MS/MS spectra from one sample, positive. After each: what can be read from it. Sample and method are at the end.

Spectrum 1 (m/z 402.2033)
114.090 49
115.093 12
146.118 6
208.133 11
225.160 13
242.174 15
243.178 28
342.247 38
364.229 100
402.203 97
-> Not annotated. Observed at 277 s.

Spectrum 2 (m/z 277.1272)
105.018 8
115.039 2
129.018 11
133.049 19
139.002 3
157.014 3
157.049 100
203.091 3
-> Putatively Triethyl citrate (C12H20O7, [M+H]+): CCOC(=O)CC(O)(CC(=O)OCC)C(=O)OCC. (Carboxylic acids and derivatives). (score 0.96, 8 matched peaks). Observed at 281 s.
Assigned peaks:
203.091: C9H15O5+ (loss of C3H6O2)
157.049: C7H9O4+
133.049: C5H9O4+
129.018: C5H5O4+
115.039: C5H7O3+
105.018: C3H5O4+

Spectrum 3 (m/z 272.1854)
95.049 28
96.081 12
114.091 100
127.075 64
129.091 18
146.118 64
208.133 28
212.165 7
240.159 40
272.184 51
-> No confident match or formula. Observed at 262 s.

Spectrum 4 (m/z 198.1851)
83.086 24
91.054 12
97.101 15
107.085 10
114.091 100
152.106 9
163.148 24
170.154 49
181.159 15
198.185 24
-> Ion formula C12H24NO+; adduct and structure open. Confidence 0.98. Observed at 288 s.
Assigned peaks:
198.185: C12H24NO+ (precursor)
181.159: C12H21O+ (loss of NH3)
170.154: C10H20NO+ (loss of C2H4)
163.148: C12H19+ (loss of H2O + NH3)
114.091: C6H12NO+ (loss of C6H12)
107.085: C8H11+ (loss of C4H13NO)
97.101: C7H13+
91.054: C7H7+
83.086: C6H11+

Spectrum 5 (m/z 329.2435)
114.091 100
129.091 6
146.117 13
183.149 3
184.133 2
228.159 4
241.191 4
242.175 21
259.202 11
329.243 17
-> C17H33N2O4+; most likely C17H32N2O4 as [M+H]+. No structure assigned. Likely class: Fatty Acyls. Confidence 0.98. Observed at 246 s.
Possible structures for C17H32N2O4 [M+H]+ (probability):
methyl 6-[6-(butanoylamino)hexanoylamino]hexanoate, CCCC(=O)NCCCCCC(=O)NCCCCCC(=O)OC: 30%
something else: 70%
Assigned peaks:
329.243: C17H33N2O4+ (precursor)
259.202: C13H27N2O3+ (loss of C4H6O)
242.175: C13H24NO3+ (loss of C4H9NO)
241.191: C13H25N2O2+ (loss of C4H8O2)
228.159: C12H22NO3+
146.117: C7H16NO2+
129.091: C7H13O2+
114.091: C6H12NO+

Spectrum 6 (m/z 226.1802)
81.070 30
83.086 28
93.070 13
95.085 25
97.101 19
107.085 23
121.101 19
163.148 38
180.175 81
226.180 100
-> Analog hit: Brassylic acid | O=C(O)CCCCCCCCCCCC(=O)O | [M+H-H2O]+ | delta -0.9840 | +HN -O. That gives C13H24NO2+. Likely change: O replaced by NH (such as acid to amide). The formula is firmer than the structure. Observed at 286 s.
Assigned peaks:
226.180: C13H24NO2+ (precursor)
180.175: C12H22N+ (loss of CH2O2)
163.148: C12H19+ (loss of CH5NO2)
121.101: C9H13+
107.085: C8H11+
97.101: C7H13+
95.085: C7H11+
93.070: C7H9+
83.086: C6H11+
81.070: C6H9+

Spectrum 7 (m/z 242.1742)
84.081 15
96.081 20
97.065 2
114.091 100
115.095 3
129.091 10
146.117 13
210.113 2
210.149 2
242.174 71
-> Ion formula C13H24NO3+; adduct and structure open. Possibly formed in the source. Confidence 0.99. Observed at 256 s.
Assigned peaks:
242.174: C13H24NO3+ (precursor)
146.117: C7H16NO2+ (loss of C6H8O)
129.091: C7H13O2+
114.091: C6H12NO+
96.081: C6H10N+
84.081: C5H10N+

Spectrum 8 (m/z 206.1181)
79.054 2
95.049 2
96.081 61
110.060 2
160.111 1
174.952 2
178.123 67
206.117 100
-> Ion formula C12H16NO2+; adduct and structure open. Confidence 0.99. Observed at 253 s.
Assigned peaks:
206.117: C12H16NO2+ (precursor)
178.123: C11H16NO+ (loss of CO)
96.081: C6H10N+

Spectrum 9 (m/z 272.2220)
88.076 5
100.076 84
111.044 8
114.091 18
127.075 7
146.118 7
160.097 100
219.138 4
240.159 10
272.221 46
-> C15H30NO3+; most likely C15H29NO3 as [M+H]+. No structure assigned. Confidence 0.92. Observed at 280 s.
Assigned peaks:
272.221: C15H30NO3+ (precursor)
160.097: C7H14NO3+
146.118: C7H16NO2+
127.075: C7H11O2+
114.091: C6H12NO+
111.044: C6H7O2+
100.076: C5H10NO+
88.076: C4H10NO+

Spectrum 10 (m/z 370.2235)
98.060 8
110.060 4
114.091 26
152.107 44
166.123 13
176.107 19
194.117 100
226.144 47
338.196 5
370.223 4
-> Ion formula C19H32NO6+; adduct and structure open. Confidence 0.99. Observed at 285 s.
Assigned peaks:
370.223: C19H32NO6+ (precursor)
338.196: C18H28NO5+ (loss of CH4O)
226.144: C12H20NO3+
194.117: C11H16NO2+
176.107: C11H14NO+
166.123: C10H16NO+
152.107: C9H14NO+
114.091: C6H12NO+
98.060: C5H8NO+

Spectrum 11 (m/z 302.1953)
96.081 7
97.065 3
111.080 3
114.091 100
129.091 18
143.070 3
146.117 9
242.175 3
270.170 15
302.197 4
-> C15H28NO5+; most likely C15H27NO5 as [M+H]+. No structure assigned. Likely class: Fatty Acyls. Confidence 0.99. Observed at 273 s.
Assigned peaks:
302.197: C15H28NO5+ (precursor)
270.170: C14H24NO4+ (loss of CH4O)
146.117: C7H16NO2+
129.091: C7H13O2+
114.091: C6H12NO+
96.081: C6H10N+

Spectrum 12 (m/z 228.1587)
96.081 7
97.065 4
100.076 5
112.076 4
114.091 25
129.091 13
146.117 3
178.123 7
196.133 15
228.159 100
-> Ion formula C12H22NO3+; adduct and structure open. Confidence 1.00. Observed at 254 s.
Assigned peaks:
228.159: C12H22NO3+ (precursor)
196.133: C11H18NO2+ (loss of CH4O)
178.123: C11H16NO+ (loss of CH6O2)
146.117: C7H16NO2+ (loss of C5H6O)
129.091: C7H13O2+ (loss of C5H9NO)
114.091: C6H12NO+
112.076: C6H10NO+
100.076: C5H10NO+
97.065: C6H9O+
96.081: C6H10N+

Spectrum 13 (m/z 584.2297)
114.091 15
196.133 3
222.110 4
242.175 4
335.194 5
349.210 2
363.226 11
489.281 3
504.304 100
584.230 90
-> Not annotated. Observed at 279 s.

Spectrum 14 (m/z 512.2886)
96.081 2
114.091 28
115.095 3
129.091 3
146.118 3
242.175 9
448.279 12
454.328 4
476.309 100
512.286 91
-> No annotation. Observed at 277 s.

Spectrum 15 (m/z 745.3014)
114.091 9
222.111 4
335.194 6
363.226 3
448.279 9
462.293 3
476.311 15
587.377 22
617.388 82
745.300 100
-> Unknown. Observed at 284 s.

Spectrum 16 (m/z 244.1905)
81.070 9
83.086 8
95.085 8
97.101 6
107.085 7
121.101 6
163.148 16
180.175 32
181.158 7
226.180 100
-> C13H26NO3+; most likely C13H25NO3 as [M+H]+. No structure assigned. Likely class: Fatty Acyls. Confidence 0.99. Observed at 286 s.
Possible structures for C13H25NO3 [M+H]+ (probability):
13-amino-13-oxotridecanoic acid, NC(=O)CCCCCCCCCCCC(=O)O (in silico): 21%
something else: 79%
Assigned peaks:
226.180: C13H24NO2+ (loss of H2O)
181.158: C12H21O+ (loss of CH5NO2)
180.175: C12H22N+ (loss of CH2O2 + H2O)
163.148: C12H19+ (loss of CH7NO3)
121.101: C9H13+
107.085: C8H11+
97.101: C7H13+
95.085: C7H11+
83.086: C6H11+
81.070: C6H9+

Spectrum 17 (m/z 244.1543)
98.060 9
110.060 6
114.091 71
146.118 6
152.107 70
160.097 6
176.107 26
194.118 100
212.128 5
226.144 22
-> Ion formula C12H22NO4+; adduct and structure open. Likely class: Fatty Acyls. Confidence 1.00. Observed at 248 s.
Assigned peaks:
226.144: C12H20NO3+ (loss of H2O)
212.128: C11H18NO3+ (loss of CH4O)
194.118: C11H16NO2+ (loss of CH6O2)
176.107: C11H14NO+ (loss of CH8O3)
160.097: C7H14NO3+ (loss of C5H8O)
152.107: C9H14NO+ (loss of C3H8O3)
146.118: C7H16NO2+ (loss of C5H6O2)
114.091: C6H12NO+
110.060: C6H8NO+
98.060: C5H8NO+

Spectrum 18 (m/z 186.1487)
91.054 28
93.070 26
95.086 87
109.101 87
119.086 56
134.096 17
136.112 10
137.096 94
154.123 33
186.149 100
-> Ion formula C10H20NO2+; adduct and structure open. Confidence 1.00. Observed at 244 s.
Assigned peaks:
186.149: C10H20NO2+ (precursor)
154.123: C9H16NO+ (loss of CH4O)
137.096: C9H13O+ (loss of CH7NO)
136.112: C9H14N+ (loss of CH6O2)
134.096: C9H12N+ (loss of CH8O2)
119.086: C9H11+ (loss of CH9NO2)
109.101: C8H13+ (loss of C2H7NO2)
95.086: C7H11+ (loss of C3H9NO2)
93.070: C7H9+ (loss of C3H11NO2)
91.054: C7H7+ (loss of C3H13NO2)

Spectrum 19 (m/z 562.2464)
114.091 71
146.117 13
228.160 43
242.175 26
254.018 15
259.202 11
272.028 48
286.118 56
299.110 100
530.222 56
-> No confident match or formula. Observed at 280 s.

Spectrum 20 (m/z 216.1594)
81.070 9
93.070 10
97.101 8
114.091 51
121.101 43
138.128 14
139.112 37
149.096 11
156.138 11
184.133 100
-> C11H22NO3+; most likely C11H21NO3 as [M+H]+. No structure assigned. Likely class: Fatty Acyls. Confidence 0.98. Observed at 265 s.
Assigned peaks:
184.133: C10H18NO2+ (loss of CH4O)
156.138: C9H18NO+ (loss of C2H4O2)
149.096: C10H13O+ (loss of CH9NO2)
139.112: C9H15O+ (loss of C2H7NO2)
138.128: C9H16N+ (loss of C2H6O3)
121.101: C9H13+ (loss of C2H9NO3)
114.091: C6H12NO+
97.101: C7H13+
93.070: C7H9+
81.070: C6H9+

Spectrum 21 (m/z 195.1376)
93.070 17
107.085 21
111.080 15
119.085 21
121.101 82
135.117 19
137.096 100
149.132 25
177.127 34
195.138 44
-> Ion formula C12H19O2+; adduct and structure open. Confidence 1.00. Observed at 282 s.
Assigned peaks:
195.138: C12H19O2+ (precursor)
177.127: C12H17O+ (loss of H2O)
149.132: C11H17+ (loss of CH2O2)
137.096: C9H13O+ (loss of C3H6O)
135.117: C10H15+ (loss of C2H4O2)
121.101: C9H13+ (loss of C3H6O2)
119.085: C9H11+ (loss of C3H8O2)
111.080: C7H11O+ (loss of C5H8O)
107.085: C8H11+ (loss of C4H8O2)
93.070: C7H9+

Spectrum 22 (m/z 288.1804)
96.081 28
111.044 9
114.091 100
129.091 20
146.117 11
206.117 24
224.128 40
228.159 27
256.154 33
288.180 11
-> C14H26NO5+; most likely C14H25NO5 as [M+H]+. No structure assigned. Likely class: Fatty Acyls. Confidence 1.00. Observed at 283 s.
Possible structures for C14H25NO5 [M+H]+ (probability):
COC(=O)CCCCCNC(=O)CCCCCC(=O)O (in silico): 10%
COC(=O)CCCCCNC(=O)CCCCC(=O)OC (in silico): 5%
something else: 85%
Assigned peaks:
288.180: C14H26NO5+ (precursor)
256.154: C13H22NO4+ (loss of CH4O)
228.159: C12H22NO3+ (loss of C2H4O2)
224.128: C12H18NO3+ (loss of C2H8O2)
206.117: C12H16NO2+ (loss of C2H10O3)
146.117: C7H16NO2+
129.091: C7H13O2+
114.091: C6H12NO+
111.044: C6H7O2+
96.081: C6H10N+

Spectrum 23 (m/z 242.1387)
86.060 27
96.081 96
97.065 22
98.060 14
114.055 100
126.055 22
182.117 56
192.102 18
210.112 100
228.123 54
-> Ion formula C12H20NO4+; adduct and structure open. Likely class: Fatty Acyls. Confidence 1.00. Observed at 263 s.
Assigned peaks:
228.123: C11H18NO4+ (loss of CH2)
210.112: C11H16NO3+ (loss of CH4O)
192.102: C11H14NO2+ (loss of CH6O2)
182.117: C10H16NO2+ (loss of C2H4O2)
126.055: C6H8NO2+
114.055: C5H8NO2+
98.060: C5H8NO+
97.065: C6H9O+
96.081: C6H10N+
86.060: C4H8NO+

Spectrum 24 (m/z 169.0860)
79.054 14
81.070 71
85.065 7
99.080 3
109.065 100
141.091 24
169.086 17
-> Ion formula C9H13O3+; adduct and structure open. Confidence 1.00. Observed at 248 s.
Assigned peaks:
169.086: C9H13O3+ (precursor)
141.091: C8H13O2+ (loss of CO)
109.065: C7H9O+ (loss of C2H4O2)
85.065: C5H9O+ (loss of C4H4O2)
81.070: C6H9+ (loss of C3H4O3)
79.054: C6H7+ (loss of C3H6O3)

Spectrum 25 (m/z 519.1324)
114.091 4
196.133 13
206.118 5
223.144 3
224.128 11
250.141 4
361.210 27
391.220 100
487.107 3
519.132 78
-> Unassigned. Observed at 291 s.

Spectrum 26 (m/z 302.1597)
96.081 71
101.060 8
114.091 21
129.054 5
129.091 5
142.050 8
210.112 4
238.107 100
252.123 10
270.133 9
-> C14H24NO6+; most likely C14H23NO6 as [M+H]+. No structure assigned. Confidence 0.95. Observed at 282 s.
Assigned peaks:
270.133: C13H20NO5+ (loss of CH4O)
252.123: C13H18NO4+ (loss of CH6O2)
238.107: C12H16NO4+ (loss of C2H8O2)
142.050: C6H8NO3+
129.091: C7H13O2+
129.054: C6H9O3+
114.091: C6H12NO+
101.060: C5H9O2+
96.081: C6H10N+

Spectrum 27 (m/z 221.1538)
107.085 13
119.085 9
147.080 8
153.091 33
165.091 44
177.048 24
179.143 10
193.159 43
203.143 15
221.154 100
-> Ion formula C14H21O2+; adduct and structure open. Confidence 1.00. Observed at 282 s.
Assigned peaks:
221.154: C14H21O2+ (precursor)
203.143: C14H19O+ (loss of H2O)
193.159: C13H21O+ (loss of CO)
179.143: C12H19O+ (loss of C2H2O)
165.091: C10H13O2+ (loss of C4H8)
153.091: C9H13O2+ (loss of C5H8)
147.080: C10H11O+ (loss of C4H10O)
119.085: C9H11+
107.085: C8H11+

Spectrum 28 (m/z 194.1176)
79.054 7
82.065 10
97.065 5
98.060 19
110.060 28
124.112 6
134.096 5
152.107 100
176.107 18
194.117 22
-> Ion formula C11H16NO2+; adduct and structure open. Confidence 1.00. Observed at 278 s.
Assigned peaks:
194.117: C11H16NO2+ (precursor)
176.107: C11H14NO+ (loss of H2O)
152.107: C9H14NO+ (loss of C2H2O)
134.096: C9H12N+ (loss of C2H4O2)
124.112: C8H14N+ (loss of C3H2O2)
110.060: C6H8NO+ (loss of C5H8O)
98.060: C5H8NO+ (loss of C6H8O)
97.065: C6H9O+ (loss of C5H7NO)
82.065: C5H8N+
79.054: C6H7+

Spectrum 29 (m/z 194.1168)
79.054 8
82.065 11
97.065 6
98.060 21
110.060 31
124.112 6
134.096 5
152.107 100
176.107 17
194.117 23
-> Ion formula C11H16NO2+; adduct and structure open. Confidence 1.00. Observed at 255 s.
Assigned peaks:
194.117: C11H16NO2+ (precursor)
176.107: C11H14NO+ (loss of H2O)
152.107: C9H14NO+ (loss of C2H2O)
134.096: C9H12N+ (loss of C2H4O2)
124.112: C8H14N+ (loss of C3H2O2)
110.060: C6H8NO+ (loss of C5H8O)
98.060: C5H8NO+ (loss of C6H8O)
97.065: C6H9O+ (loss of C5H7NO)
82.065: C5H8N+
79.054: C6H7+

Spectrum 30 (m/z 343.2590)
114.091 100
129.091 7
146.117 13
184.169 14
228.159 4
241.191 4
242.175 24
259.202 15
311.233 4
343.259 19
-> C18H35N2O4+; most likely C18H34N2O4 as [M+H]+. No structure assigned. Likely class: Fatty Acyls. Confidence 1.00. Observed at 283 s.
Assigned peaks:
343.259: C18H35N2O4+ (precursor)
259.202: C13H27N2O3+ (loss of C5H8O)
242.175: C13H24NO3+
241.191: C13H25N2O2+
228.159: C12H22NO3+
184.169: C11H22NO+
146.117: C7H16NO2+
129.091: C7H13O2+
114.091: C6H12NO+

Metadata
Source given for the study: environmental samples
Instrument: Q Exactive
Preparation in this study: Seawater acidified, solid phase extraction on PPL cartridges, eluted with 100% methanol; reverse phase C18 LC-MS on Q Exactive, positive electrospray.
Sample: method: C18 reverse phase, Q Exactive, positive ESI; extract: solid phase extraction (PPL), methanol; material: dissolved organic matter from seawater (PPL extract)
Title: Lab ETNP 2017 and 2018
MassIVE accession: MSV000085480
